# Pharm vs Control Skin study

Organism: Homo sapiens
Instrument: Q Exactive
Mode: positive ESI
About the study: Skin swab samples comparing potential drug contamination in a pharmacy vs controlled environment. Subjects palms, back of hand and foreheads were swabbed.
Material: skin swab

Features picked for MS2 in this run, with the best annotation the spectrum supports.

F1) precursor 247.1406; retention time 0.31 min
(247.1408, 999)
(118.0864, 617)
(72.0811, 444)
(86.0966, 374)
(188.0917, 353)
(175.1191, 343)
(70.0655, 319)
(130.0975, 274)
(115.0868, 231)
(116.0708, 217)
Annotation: Ion formula probably C9H19N4O4+. Class: Carboxylic acids and derivatives.

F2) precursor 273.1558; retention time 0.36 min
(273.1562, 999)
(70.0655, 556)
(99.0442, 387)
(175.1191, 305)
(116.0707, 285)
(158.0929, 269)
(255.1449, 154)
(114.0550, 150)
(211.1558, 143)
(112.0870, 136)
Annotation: Likely formula C11H20N4O4 ([M+H]+, ion C11H21N4O4+). Class: Carboxylic acids and derivatives.
Structure candidates for C11H20N4O4 [M+H]+, most likely first: CC(=O)CCC(=O)NC(CCCNC(=N)N)C(=O)O (in silico): 0.12; not listed: 0.88

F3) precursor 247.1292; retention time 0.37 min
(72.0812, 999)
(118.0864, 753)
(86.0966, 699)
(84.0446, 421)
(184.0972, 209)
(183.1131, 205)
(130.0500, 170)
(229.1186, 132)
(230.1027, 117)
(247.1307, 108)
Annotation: Peaks explained: 118.0864 C5H12NO2+, 86.0966 C5H12N+, 84.0446 C4H6NO+, 72.0812 C4H10N+. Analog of gamma-Glutamylleucine (CC(C)CC(N=C(O)CCC(N)C(=O)O)C(=O)O); mass difference -14.0157, -CH2. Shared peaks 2, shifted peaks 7. So [M+H]+ of C10H18N2O5. Reads as one CH2 fewer (demethylated form or lower homolog). Treat the relationship as a lead only.

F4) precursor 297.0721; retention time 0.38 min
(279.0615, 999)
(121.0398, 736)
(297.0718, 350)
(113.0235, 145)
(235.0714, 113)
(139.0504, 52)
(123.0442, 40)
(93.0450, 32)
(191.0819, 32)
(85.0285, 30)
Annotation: Ion formula probably C12H13N2O7+.

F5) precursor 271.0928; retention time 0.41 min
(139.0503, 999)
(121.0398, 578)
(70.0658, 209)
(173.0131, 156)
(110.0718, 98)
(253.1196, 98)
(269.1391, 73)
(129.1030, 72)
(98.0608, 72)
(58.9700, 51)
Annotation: Main product ions: 139.0503 C6H7N2O2+, 121.0398 C6H5N2O+, 98.0608 C5H8NO+, 70.0658 C4H8N+. Likely formula C11H14N2O6 ([M+H]+, ion C11H15N2O6+).
Structure candidates for C11H14N2O6 [M+H]+, most likely first: Clitidine, N=c1ccn(C2OC(CO)C(O)C2O)cc1C(=O)O: 0.17; not listed: 0.83
